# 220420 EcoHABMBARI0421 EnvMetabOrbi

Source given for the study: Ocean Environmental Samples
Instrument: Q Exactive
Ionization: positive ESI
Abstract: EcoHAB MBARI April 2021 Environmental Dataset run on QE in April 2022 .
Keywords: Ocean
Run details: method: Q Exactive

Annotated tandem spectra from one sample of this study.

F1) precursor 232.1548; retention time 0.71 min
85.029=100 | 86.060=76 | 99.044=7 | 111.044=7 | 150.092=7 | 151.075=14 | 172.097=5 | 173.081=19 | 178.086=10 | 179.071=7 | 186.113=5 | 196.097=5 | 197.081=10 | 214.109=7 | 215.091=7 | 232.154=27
Assigned ions: 173.081 C8H13O4+, 151.075 C9H11O2+, 86.060 C4H8NO+, 85.029 C4H5O2+. acylcarnitine; CAR 4:0; C11H21NO4; [M+H]+.

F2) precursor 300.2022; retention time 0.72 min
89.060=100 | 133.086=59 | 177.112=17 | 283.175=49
Fragments: 283.175 C12H27O7+, 133.086 C6H13O3+, 89.060 C4H9O2+. [M+NH4]+ of C12H26O7: Hexaethylene glycol, OCCOCCOCCOCCOCCOCCO. Likely class: Organooxygen compounds. (p = 0.95).
Chance of each structure for C12H26O7 [M+NH4]+: Hexaethylene glycol, OCCOCCOCCOCCOCCOCCO, p=95%; other, p=5%

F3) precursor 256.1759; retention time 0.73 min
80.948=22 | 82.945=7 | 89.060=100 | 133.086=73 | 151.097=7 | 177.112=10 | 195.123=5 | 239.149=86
Peaks explained: 239.149 C10H23O6+, 133.086 C6H13O3+, 89.060 C4H9O2+. [M+NH4]+ of C10H22O6: pentaethylene glycol, OCCOCCOCCOCCOCCO. Likely class: Organooxygen compounds. (p = 0.91).
Chance of each structure for C10H22O6 [M+NH4]+: pentaethylene glycol, OCCOCCOCCOCCOCCO, p=91%; other, p=9%

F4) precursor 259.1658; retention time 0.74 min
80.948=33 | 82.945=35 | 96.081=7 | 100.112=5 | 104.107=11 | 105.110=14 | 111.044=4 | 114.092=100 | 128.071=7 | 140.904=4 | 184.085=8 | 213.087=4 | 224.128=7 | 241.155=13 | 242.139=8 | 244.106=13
Fragment formulas: 241.155 C12H21N2O3+, 114.092 C6H12NO+. Ion formula C12H23N2O4+; adduct and structure open. (p = 0.91)

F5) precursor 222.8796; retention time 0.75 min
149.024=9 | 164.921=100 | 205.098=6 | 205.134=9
No confident match or formula.

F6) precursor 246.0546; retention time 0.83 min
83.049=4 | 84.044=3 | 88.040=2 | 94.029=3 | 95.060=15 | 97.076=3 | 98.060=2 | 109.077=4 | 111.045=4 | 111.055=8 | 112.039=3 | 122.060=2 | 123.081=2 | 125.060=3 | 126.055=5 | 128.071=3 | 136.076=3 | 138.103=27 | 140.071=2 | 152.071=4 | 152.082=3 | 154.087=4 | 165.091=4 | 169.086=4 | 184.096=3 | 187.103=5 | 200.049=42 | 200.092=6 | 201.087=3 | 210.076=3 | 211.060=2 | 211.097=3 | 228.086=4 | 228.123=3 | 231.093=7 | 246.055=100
Fragments: 200.049 C7H10N3O2S+, 154.087 C8H12NO2+, 138.103 C7H12N3+, 126.055 C6H8NO2+, 111.055 C5H7N2O+, 95.060 C5H7N2+. Ion formula probably C8H12N3O4S+. (p = 0.89)

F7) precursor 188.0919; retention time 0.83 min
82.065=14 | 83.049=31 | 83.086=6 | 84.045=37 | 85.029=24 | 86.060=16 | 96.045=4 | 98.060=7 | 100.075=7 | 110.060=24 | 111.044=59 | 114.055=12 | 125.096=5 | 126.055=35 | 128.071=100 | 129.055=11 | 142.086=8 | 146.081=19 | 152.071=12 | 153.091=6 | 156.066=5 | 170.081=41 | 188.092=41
Fragments: 170.081 C8H12NO3+, 128.071 C6H10NO2+, 111.044 C6H7O2+. Ion formula C8H14NO4+; adduct and structure open. Likely class: Organooxygen compounds. (p = 1.00)

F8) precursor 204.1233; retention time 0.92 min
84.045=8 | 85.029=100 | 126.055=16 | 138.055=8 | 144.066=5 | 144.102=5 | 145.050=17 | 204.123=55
Peaks explained: 145.050 C6H9O4+, 138.055 C7H8NO2+, 126.055 C6H8NO2+, 85.029 C4H5O2+. Ion formula C9H18NO4+; adduct and structure open. Likely class: Fatty Acyls. (p = 1.00)

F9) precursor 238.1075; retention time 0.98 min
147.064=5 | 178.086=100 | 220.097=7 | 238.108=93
Main product ions: 220.097 C12H14NO3+, 178.086 C10H12NO2+. Ion C12H16NO4+, likely [M+H]+ of C12H15NO4; structure open. (p = 0.88)

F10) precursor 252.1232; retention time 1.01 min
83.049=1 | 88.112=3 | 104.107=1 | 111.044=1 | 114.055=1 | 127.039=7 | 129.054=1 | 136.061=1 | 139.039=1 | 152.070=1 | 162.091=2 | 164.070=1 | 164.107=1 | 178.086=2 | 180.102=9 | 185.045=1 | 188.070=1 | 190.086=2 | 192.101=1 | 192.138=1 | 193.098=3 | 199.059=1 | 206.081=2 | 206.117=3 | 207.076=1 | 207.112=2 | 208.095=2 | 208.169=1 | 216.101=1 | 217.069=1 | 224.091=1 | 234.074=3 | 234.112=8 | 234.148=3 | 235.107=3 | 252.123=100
Main product ions: 234.112 C13H16NO3+, 206.117 C12H16NO2+, 190.086 C11H12NO2+, 180.102 C10H14NO2+, 127.039 C6H7O3+, 88.112 C5H14N+. Ion formula C13H18NO4+; adduct and structure open. (p = 1.00)

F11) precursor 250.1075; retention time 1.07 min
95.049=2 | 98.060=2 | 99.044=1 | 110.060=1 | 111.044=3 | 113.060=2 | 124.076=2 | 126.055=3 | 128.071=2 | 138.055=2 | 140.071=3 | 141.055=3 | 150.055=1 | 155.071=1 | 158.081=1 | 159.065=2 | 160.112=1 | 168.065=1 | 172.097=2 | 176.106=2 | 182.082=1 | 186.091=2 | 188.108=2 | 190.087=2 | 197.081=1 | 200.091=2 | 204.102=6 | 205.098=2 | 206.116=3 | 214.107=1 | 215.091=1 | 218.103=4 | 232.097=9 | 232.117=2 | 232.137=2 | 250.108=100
Fragment formulas: 232.097 C13H14NO3+, 204.102 C12H14NO2+, 111.044 C6H7O2+. Ion formula C13H16NO4+; adduct and structure open. (p = 0.93)

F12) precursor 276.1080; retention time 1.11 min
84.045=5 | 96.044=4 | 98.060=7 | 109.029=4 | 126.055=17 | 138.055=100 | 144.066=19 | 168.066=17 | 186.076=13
Main product ions: 186.076 C8H12NO4+, 168.066 C8H10NO3+, 144.066 C6H10NO3+, 138.055 C7H8NO2+, 126.055 C6H8NO2+, 98.060 C5H8NO+. Ion formula C11H18NO7+; adduct and structure open. Likely class: Organooxygen compounds. (p = 1.00)

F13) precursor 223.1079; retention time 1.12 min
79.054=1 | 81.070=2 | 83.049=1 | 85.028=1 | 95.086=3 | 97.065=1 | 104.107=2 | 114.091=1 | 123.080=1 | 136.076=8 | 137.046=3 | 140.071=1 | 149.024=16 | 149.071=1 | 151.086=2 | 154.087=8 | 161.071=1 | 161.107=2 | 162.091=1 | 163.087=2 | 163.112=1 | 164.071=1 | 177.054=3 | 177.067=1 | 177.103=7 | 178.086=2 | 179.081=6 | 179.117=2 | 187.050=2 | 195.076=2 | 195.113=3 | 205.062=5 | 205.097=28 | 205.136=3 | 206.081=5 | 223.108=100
Assigned ions: 205.097 C11H13N2O2+, 154.087 C8H12NO2+, 149.024 C8H5O3+. Ion formula C11H15N2O3+; adduct and structure open. (p = 1.00)

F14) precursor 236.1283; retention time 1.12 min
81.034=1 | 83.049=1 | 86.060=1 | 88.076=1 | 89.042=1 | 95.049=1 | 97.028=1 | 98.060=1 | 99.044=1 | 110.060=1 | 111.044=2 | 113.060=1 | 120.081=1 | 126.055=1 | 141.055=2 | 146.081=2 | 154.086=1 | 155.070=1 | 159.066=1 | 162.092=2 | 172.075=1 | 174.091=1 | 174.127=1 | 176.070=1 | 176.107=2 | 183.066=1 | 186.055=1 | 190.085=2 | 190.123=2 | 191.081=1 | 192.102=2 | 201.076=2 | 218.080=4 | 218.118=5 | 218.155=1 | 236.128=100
Assigned ions: 218.118 C13H16NO2+, 176.107 C11H14NO+. Ion formula C13H18NO3+; adduct and structure open. (p = 1.00)

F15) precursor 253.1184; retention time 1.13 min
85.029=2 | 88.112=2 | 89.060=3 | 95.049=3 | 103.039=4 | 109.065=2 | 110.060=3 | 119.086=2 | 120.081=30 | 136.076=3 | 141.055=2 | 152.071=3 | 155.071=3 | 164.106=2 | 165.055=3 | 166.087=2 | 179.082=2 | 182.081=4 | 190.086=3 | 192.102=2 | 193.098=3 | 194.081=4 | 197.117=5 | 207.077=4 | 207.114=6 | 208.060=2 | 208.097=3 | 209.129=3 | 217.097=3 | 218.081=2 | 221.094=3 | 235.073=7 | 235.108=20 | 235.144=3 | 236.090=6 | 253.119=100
Main product ions: 235.108 C12H15N2O3+, 207.114 C11H15N2O2+, 120.081 C8H10N+. Ion C12H17N2O4+, likely [M+H]+ of C12H16N2O4; structure open. (p = 0.83)

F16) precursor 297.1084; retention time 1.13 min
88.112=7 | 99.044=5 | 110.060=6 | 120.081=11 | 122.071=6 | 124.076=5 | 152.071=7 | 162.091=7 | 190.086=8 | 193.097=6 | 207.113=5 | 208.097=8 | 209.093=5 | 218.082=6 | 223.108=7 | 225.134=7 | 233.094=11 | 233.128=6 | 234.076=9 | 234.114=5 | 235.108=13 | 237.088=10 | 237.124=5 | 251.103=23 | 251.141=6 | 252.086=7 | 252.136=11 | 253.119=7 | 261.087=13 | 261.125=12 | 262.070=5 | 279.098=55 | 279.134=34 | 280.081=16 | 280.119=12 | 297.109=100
Main product ions: 280.081 C13H14NO6+, 279.098 C13H15N2O5+, 261.087 C13H13N2O4+, 251.103 C12H15N2O4+. Ion formula C13H17N2O6+; adduct and structure open. (p = 1.00)

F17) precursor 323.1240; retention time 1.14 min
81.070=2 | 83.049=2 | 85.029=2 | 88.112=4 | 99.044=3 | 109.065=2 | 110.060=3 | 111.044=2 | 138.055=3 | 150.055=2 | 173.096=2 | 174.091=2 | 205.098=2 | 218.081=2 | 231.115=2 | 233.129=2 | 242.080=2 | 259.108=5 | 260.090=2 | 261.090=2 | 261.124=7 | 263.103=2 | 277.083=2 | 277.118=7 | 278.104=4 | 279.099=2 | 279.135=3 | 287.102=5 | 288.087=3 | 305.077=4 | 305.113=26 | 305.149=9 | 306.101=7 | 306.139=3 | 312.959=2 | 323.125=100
Fragments: 305.113 C15H17N2O5+, 277.118 C14H17N2O4+, 261.124 C14H17N2O3+, 259.108 C14H15N2O3+. Ion formula C15H19N2O6+; adduct and structure open. (p = 1.00)

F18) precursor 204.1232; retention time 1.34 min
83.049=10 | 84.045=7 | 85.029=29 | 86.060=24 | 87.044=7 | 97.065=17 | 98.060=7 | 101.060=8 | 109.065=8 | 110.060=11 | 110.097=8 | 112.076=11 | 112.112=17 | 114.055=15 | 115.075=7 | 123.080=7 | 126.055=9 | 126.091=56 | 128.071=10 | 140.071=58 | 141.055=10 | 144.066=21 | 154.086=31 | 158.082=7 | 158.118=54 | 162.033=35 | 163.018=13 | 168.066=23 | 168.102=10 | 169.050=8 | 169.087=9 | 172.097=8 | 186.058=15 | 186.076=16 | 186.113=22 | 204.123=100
Main product ions: 158.118 C8H16NO2+, 154.086 C8H12NO2+, 140.071 C7H10NO2+, 126.091 C7H12NO+. Ion formula C9H18NO4+; adduct and structure open. (p = 1.00)
